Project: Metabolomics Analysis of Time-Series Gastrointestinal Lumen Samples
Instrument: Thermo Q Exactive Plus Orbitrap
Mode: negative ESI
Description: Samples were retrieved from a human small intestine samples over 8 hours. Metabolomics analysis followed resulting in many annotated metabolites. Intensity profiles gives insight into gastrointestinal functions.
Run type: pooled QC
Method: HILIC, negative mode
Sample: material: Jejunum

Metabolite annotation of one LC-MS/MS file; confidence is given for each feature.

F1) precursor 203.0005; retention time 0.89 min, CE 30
++ [5-20%] | 79.9557 80.9635 [HO3S-]
++++ [50-100%] | 123.0434 [C7H7O2- loss of SO3] 203.0005 [C7H7O5S- (precursor)]
ID: Likely formula C7H8O5S ([M-H]-, ion C7H7O5S-). Likely class: Organic sulfuric acids and derivatives.

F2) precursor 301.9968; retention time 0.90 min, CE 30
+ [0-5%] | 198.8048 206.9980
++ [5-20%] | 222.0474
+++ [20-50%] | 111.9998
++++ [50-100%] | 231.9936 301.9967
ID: Unknown.

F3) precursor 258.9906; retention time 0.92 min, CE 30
+ [0-5%] | 135.0437
++ [5-20%] | 177.0540 179.0712
+++ [20-50%] | 258.9900 [C9H7O7S- (precursor)]
++++ [50-100%] | 179.0333 [C9H7O4- loss of SO3]
ID: Likely formula C9H8O7S ([M-H]-, ion C9H7O7S-).

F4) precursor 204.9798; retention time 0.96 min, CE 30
++ [5-20%] | 81.0329 [C5H5O-]
+++ [20-50%] | 125.0590 204.9795 [C6H5O6S- (precursor)]
++++ [50-100%] | 125.0227 [C6H5O3- loss of SO3]
ID: Likely formula C6H6O6S ([M-H]-, ion C6H5O6S-). Likely class: Organic sulfuric acids and derivatives.

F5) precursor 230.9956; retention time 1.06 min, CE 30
++ [5-20%] | 80.9635 [HO3S-]
+++ [20-50%] | 230.9951 [C8H7O6S- (precursor)]
++++ [50-100%] | 151.0383 [C8H7O3- loss of SO3]
ID: Likely formula C8H8O6S ([M-H]-, ion C8H7O6S-).
Structure candidates for C8H8O6S [M-H]-, most likely first: 2-[4-(sulfooxy)phenyl]acetic acid, O=C(O)Cc1ccc(OS(=O)(=O)O)cc1 0.19; 3-Hydroxyphenylaceitic acid sulfate, O=C(O)Cc1cccc(OS(=O)(=O)O)c1 0.04; something else 0.77

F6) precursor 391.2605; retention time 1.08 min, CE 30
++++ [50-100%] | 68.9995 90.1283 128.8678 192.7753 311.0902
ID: No confident match or formula.

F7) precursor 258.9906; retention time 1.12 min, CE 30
+ [0-5%] | 216.9881 224.1407 237.7475
++ [5-20%] | 107.0482 [C7H7O-] 200.1267
+++ [20-50%] | 153.0538 179.0694
++++ [50-100%] | 179.0333 [C9H7O4- loss of SO3] 258.9911 [C9H7O7S- (precursor)]
ID: Likely formula C9H8O7S ([M-H]-, ion C9H7O7S-).

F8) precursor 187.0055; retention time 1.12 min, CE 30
++ [5-20%] | 57.9742 99.9240 108.1476 125.0956
+++ [20-50%] | 79.9558
++++ [50-100%] | 107.0484 [C7H7O- loss of SO3] 187.0051 [C7H7O4S- (precursor)]
ID: Likely formula C7H8O4S ([M-H]-, ion C7H7O4S-). Likely class: Organic sulfuric acids and derivatives.
Structure candidates for C7H8O4S [M-H]-, most likely first: p-Cresol sulfate, Cc1ccc(OS(=O)(=O)O)cc1 0.35; o-cresol sulfate, Cc1ccccc1OS(=O)(=O)O 0.05; something else 0.60

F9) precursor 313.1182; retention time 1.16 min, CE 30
++ [5-20%] | 51.0428 57.9741 129.0186 [C5H5O4-] 233.0813 [C13H13O4- loss of C4H4N2] 269.1288 [C16H17N2O2- loss of CO2]
++++ [50-100%] | 233.0450 254.1050 313.1191 [C17H17N2O4- (precursor)]
ID: Ion formula C17H17N2O4-; adduct and structure open.
Structure candidates for C17H18N2O4 [M-H]-, most likely first: COc1ccc2[nH]c3c(c2c1)CCN1C(=O)CC(C(=O)O)C31C (in silico) 0.07; C=CC1=C(C)C(=Cc2[nH]c(C=O)c(CCC(=O)O)c2C)NC1=O 0.05; CCC1=C(C)C(=O)n2c1cc1c(C)c(CC(=O)O)c(C)n1c2=O 0.03; something else 0.85

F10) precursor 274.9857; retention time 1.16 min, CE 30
+ [0-5%] | 123.0434
++ [5-20%] | 151.0383 [C8H7O3-] 274.9857 [C9H7O8S- (precursor)]
++++ [50-100%] | 195.0283 [C9H7O5- loss of SO3]
ID: Likely formula C9H8O8S ([M-H]-, ion C9H7O8S-).
Structure candidates for C9H8O8S [M-H]-, most likely first: 3-[4-hydroxy-3-(sulfooxy)phenyl]-2-oxopropanoic acid, O=C(O)C(=O)Cc1ccc(O)c(OS(=O)(=O)O)c1 0.13; 3-(4,5-dihydroxy-2-sulfooxyphenyl)prop-2-enoic acid, O=C(O)C=Cc1cc(O)c(O)cc1OS(=O)(=O)O 0.03; something else 0.84

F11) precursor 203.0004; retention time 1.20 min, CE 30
++ [5-20%] | 197.9697
+++ [20-50%] | 79.9557 108.0199
++++ [50-100%] | 123.0434 [C7H7O2- loss of SO3] 203.0004 [C7H7O5S- (precursor)]
ID: Likely formula C7H8O5S ([M-H]-, ion C7H7O5S-). Likely class: Organic sulfuric acids and derivatives.
Structure candidates for C7H8O5S [M-H]-, most likely first: 2-Methoxyphenol sulfate, COc1ccccc1OS(=O)(=O)O 0.26; 3-Methoxyphenol sulfate, COc1cccc(OS(=O)(=O)O)c1 0.07; something else 0.67

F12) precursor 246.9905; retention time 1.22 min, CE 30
+ [0-5%] | 123.0438 [C7H7O2-]
++ [5-20%] | 167.0687 246.9909 [C8H7O7S- (precursor)]
++++ [50-100%] | 167.0333 [C8H7O4- loss of SO3]
ID: Likely formula C8H8O7S ([M-H]-, ion C8H7O7S-).
Structure candidates for C8H8O7S [M-H]-, most likely first: 2-[4-hydroxy-3-(sulfooxy)phenyl]acetic acid, O=C(O)Cc1ccc(O)c(OS(=O)(=O)O)c1 0.12; vanillic acid sulfateacid lactone, COc1cc(C(=O)O)ccc1OS(=O)(=O)O 0.07; 4-methoxy-3-(sulfooxy)benzoic acid, COc1ccc(C(=O)O)cc1OS(=O)(=O)O 0.05; something else 0.76

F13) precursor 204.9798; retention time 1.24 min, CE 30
++ [5-20%] | 79.9558 80.9637 [HO3S-] 123.0074 161.0959
++++ [50-100%] | 125.0227 [C6H5O3- loss of SO3] 204.9797 [C6H5O6S- (precursor)]
ID: Likely formula C6H6O6S ([M-H]-, ion C6H5O6S-). Likely class: Organic sulfuric acids and derivatives.
Structure candidates for C6H6O6S [M-H]-, most likely first: Pyrogallol-2-O-sulfate, O=S(=O)(O)Oc1c(O)cccc1O 0.06; 4-hydroxycatechol sulfate, O=S(=O)(O)Oc1cc(O)ccc1O 0.06; Pyrogallol-1-O-sulphate, O=S(=O)(O)Oc1cccc(O)c1O 0.04; (3,4-dihydroxyphenyl) hydrogen sulfate, O=S(=O)(O)Oc1ccc(O)c(O)c1 (in silico) 0.04; something else 0.80

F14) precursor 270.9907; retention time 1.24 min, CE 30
+++ [20-50%] | 270.9908 [C10H7O7S- (precursor)]
++++ [50-100%] | 191.0334 [C10H7O4- loss of SO3]
ID: Ion formula C10H7O7S-; adduct and structure open.

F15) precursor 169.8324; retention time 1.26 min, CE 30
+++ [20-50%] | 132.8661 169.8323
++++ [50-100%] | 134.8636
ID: Not annotated.

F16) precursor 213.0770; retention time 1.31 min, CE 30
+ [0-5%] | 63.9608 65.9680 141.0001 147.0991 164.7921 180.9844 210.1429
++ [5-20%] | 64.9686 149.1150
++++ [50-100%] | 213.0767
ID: Not annotated.

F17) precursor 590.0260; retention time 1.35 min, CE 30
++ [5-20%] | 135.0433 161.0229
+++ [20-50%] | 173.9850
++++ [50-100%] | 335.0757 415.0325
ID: Unassigned.

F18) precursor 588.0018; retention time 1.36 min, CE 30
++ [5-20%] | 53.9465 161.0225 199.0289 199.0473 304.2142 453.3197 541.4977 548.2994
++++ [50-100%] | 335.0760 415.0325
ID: No annotation.

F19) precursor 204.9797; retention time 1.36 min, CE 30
++ [5-20%] | 79.9556 80.9636 [HO3S-]
+++ [20-50%] | 123.0070
++++ [50-100%] | 125.0227 [C6H5O3- loss of SO3] 204.9797 [C6H5O6S- (precursor)]
ID: Likely formula C6H6O6S ([M-H]-, ion C6H5O6S-). Likely class: Organic sulfuric acids and derivatives.
Structure candidates for C6H6O6S [M-H]-, most likely first: Pyrogallol-2-O-sulfate, O=S(=O)(O)Oc1c(O)cccc1O 0.06; 4-hydroxycatechol sulfate, O=S(=O)(O)Oc1cc(O)ccc1O 0.06; Pyrogallol-1-O-sulphate, O=S(=O)(O)Oc1cccc(O)c1O 0.04; (3,4-dihydroxyphenyl) hydrogen sulfate, O=S(=O)(O)Oc1ccc(O)c(O)c1 (in silico) 0.04; something else 0.80

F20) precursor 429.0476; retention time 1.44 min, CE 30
+ [0-5%] | 160.0148
++ [5-20%] | 134.0355 193.0489 [C10H9O4-]
+++ [20-50%] | 149.0590 [C9H9O2-] 429.0475 [C17H17O11S- (precursor)]
++++ [50-100%] | 175.0383 [C10H7O3-] 349.0912 [C17H17O8- loss of SO3]
ID: Likely formula C17H18O11S ([M-H]-, ion C17H17O11S-). Likely class: Cinnamic acids and derivatives.
Structure candidates for C17H18O11S [M-H]-, most likely first: COc1cc(C=CC(=O)OC2CC3(O)CC(OC3=O)C2O)ccc1OS(=O)(=O)O (in silico) 0.13; COc1cc(C=CC(=O)OC2C(O)CC3(O)CC2OC3=O)ccc1OS(=O)(=O)O (in silico) 0.04; COc1cc(C=CC(=O)OC2CC(C(=O)O)=CC(O)C2OS(=O)(=O)O)ccc1O (in silico) 0.03; something else 0.80

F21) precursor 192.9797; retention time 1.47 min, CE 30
+ [0-5%] | 73.0277 [C3H5O2-] 85.0277 [C4H5O2-] 129.0175 152.9913
++ [5-20%] | 164.9847 [C4H5O5S- loss of CO]
+++ [20-50%] | 57.0330 [C3H5O-] 80.9635 [HO3S-] 113.0227 [C5H5O3- loss of SO3]
++++ [50-100%] | 79.9557 192.9796 [C5H5O6S- (precursor)]
ID: Likely formula C5H6O6S ([M-H]-, ion C5H5O6S-).

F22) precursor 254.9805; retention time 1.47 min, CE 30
++ [5-20%] | 71.0123 [C3H3O2-] 115.0018 [C4H3O4-]
+++ [20-50%] | 254.9803 [C6H7O9S- (precursor)]
++++ [50-100%] | 175.0232 [C6H7O6- loss of SO3]
ID: Likely formula C6H8O9S ([M-H]-, ion C6H7O9S-).
Structure candidates for C6H8O9S [M-H]-, most likely first: ascorbic acid 2-sulfate, O=C1OC(C(O)CO)C(O)=C1OS(=O)(=O)O 0.24; Ascorbic acid 3-sulfate, O=C1OC(C(O)CO)C(OS(=O)(=O)O)=C1O 0.08; something else 0.68

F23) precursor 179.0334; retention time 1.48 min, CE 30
+ [0-5%] | 147.9525
++ [5-20%] | 91.0536 [C7H7- loss of C2O4] 137.0591 151.0388 [C8H7O3- loss of CO]
+++ [20-50%] | 137.0225 [C7H5O3- loss of C2H2O]
++++ [50-100%] | 135.0433 [C8H7O2- loss of CO2] 179.0332 [C9H7O4- (precursor)]
ID: Ion formula C9H7O4-; adduct and structure open. May be an in-source fragment.

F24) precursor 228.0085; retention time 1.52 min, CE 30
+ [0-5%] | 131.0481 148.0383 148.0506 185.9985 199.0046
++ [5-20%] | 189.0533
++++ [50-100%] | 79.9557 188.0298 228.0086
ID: No annotation.

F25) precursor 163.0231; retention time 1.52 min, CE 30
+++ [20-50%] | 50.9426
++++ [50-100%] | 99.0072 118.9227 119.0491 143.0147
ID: No annotation.

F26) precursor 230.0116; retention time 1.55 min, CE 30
+ [0-5%] | 79.9556
+++ [20-50%] | 230.0114 [C8H8NO5S- (precursor)]
++++ [50-100%] | 150.0543 [C8H8NO2- (piece *Oc1ccc(NC(C)=O)cc1)]
ID: Paracetamol sulfate, CC(=O)Nc1ccc(OS(=O)(=O)O)cc1; C8H9NO5S, [M-H]-. No standard was run.
Structure candidates for C8H9NO5S [M-H]-, most likely first: Paracetamol sulfate, CC(=O)Nc1ccc(OS(=O)(=O)O)cc1 0.96; something else 0.04

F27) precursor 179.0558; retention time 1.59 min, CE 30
+ [0-5%] | 122.0339 [C5H4N3O- loss of C2H3NO] 133.0070 135.0441 137.0225 151.0383
++ [5-20%] | 164.0323
++++ [50-100%] | 179.0557 [C7H7N4O2- (precursor)]
ID: Likely formula C7H8N4O2 ([M-H]-, ion C7H7N4O2-).
Structure candidates for C7H8N4O2 [M-H]-, most likely first: Theophylline, Cn1c(=O)c2[nH]cnc2n(C)c1=O 0.23; 1,9-dimethyl-7H-purine-6,8-dione, Cn1cnc2c([nH]c(=O)n2C)c1=O 0.08; Paraxanthine, Cn1c(O)nc2ncn(C)c2c1=O 0.06; 1,7-dimethyl-9H-purine-6,8-dione, Cn1cnc2[nH]c(=O)n(C)c2c1=O 0.04; something else 0.59

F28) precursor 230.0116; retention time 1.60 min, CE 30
+ [0-5%] | 79.9556
++++ [50-100%] | 150.0543 [C8H8NO2- (piece *Oc1ccc(NC(C)=O)cc1)] 230.0115 [C8H8NO5S- (precursor)]
ID: Paracetamol sulfate, CC(=O)Nc1ccc(OS(=O)(=O)O)cc1; C8H9NO5S, [M-H]-. No standard was run.
Structure candidates for C8H9NO5S [M-H]-, most likely first: Paracetamol sulfate, CC(=O)Nc1ccc(OS(=O)(=O)O)cc1 0.96; something else 0.04

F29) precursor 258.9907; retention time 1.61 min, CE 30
+ [0-5%] | 96.9584 [HO4S-]
++ [5-20%] | 258.9906 [C9H7O7S- (precursor)]
+++ [20-50%] | 135.0434 [C8H7O2-]
++++ [50-100%] | 179.0334 [C9H7O4- loss of SO3]
ID: Likely formula C9H8O7S ([M-H]-, ion C9H7O7S-).

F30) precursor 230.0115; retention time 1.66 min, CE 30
+ [0-5%] | 79.9557
+++ [20-50%] | 230.0114 [C8H8NO5S- (precursor)]
++++ [50-100%] | 150.0543 [C8H8NO2- (piece *Oc1ccc(NC(C)=O)cc1)]
ID: Paracetamol sulfate, CC(=O)Nc1ccc(OS(=O)(=O)O)cc1; C8H9NO5S, [M-H]-. No standard was run.
Structure candidates for C8H9NO5S [M-H]-, most likely first: Paracetamol sulfate, CC(=O)Nc1ccc(OS(=O)(=O)O)cc1 0.96; something else 0.04

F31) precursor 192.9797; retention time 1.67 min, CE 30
+ [0-5%] | 85.0274 [C4H5O2-]
++ [5-20%] | 57.0329 [C3H5O-] 149.0594 164.9846 [C4H5O5S- loss of CO]
+++ [20-50%] | 80.9637 [HO3S-] 113.0226 [C5H5O3- loss of SO3]
++++ [50-100%] | 79.9557 192.9797 [C5H5O6S- (precursor)]
ID: Likely formula C5H6O6S ([M-H]-, ion C5H5O6S-).

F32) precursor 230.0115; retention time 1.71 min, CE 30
+ [0-5%] | 79.9557
++++ [50-100%] | 150.0543 [C8H8NO2- (piece *Oc1ccc(NC(C)=O)cc1)] 230.0115 [C8H8NO5S- (precursor)]
ID: Paracetamol sulfate, CC(=O)Nc1ccc(OS(=O)(=O)O)cc1; C8H9NO5S, [M-H]-. No standard was run.
Structure candidates for C8H9NO5S [M-H]-, most likely first: Paracetamol sulfate, CC(=O)Nc1ccc(OS(=O)(=O)O)cc1 0.96; something else 0.04

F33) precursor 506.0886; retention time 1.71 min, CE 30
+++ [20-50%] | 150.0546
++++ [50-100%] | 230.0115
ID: No confident match or formula.

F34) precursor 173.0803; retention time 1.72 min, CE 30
++ [5-20%] | 59.0122 [C2H3O2-] 93.0330 [C6H5O- loss of C2H8O3] 111.0067 [C5H3O3- loss of C3H10O] 129.0901 [C7H13O2- loss of CO2]
++++ [50-100%] | 111.0798 [C7H11O- loss of CH2O3] 173.0799 [C8H13O4- (precursor)]
ID: Likely formula C8H14O4 ([M-H]-, ion C8H13O4-).
Structure candidates for C8H14O4 [M-H]-, most likely first: Diethyl succinate, CCOC(=O)CCC(=O)OCC 0.27; Suberic acid, O=C(O)CCCCCCC(=O)O 0.07; something else 0.66

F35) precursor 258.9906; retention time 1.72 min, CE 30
+ [0-5%] | 96.9584 [HO4S-]
++ [5-20%] | 258.9905 [C9H7O7S- (precursor)]
+++ [20-50%] | 135.0434 [C8H7O2-]
++++ [50-100%] | 179.0333 [C9H7O4- loss of SO3]
ID: Likely formula C9H8O7S ([M-H]-, ion C9H7O7S-).

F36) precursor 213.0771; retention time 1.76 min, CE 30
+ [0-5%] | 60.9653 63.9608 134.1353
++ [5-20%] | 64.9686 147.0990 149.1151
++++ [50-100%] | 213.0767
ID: No confident match or formula.

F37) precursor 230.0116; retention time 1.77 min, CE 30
+ [0-5%] | 79.9556
++++ [50-100%] | 150.0543 [C8H8NO2- (piece *Oc1ccc(NC(C)=O)cc1)] 230.0115 [C8H8NO5S- (precursor)]
ID: Paracetamol sulfate, CC(=O)Nc1ccc(OS(=O)(=O)O)cc1; C8H9NO5S, [M-H]-. No standard was run.
Structure candidates for C8H9NO5S [M-H]-, most likely first: Paracetamol sulfate, CC(=O)Nc1ccc(OS(=O)(=O)O)cc1 0.96; something else 0.04

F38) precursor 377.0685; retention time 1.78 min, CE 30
+ [0-5%] | 107.0483 [C7H7O-] 189.0540 [C11H9O3-]
++ [5-20%] | 253.1220 [C17H17O2-]
++++ [50-100%] | 297.1119 [C18H17O4- loss of SO3] 377.0686 [C18H17O7S- (precursor)]
ID: Likely formula C18H18O7S ([M-H]-, ion C18H17O7S-).
Structure candidates for C18H18O7S [M-H]-, most likely first: Enterolactone 3''-sulfate, O=C1OCC(Cc2cccc(OS(=O)(=O)O)c2)C1Cc1cccc(O)c1 0.27; Enterolactone 3'-sulfate, O=C1OCC(Cc2cccc(O)c2)C1Cc1cccc(OS(=O)(=O)O)c1 0.27; something else 0.46
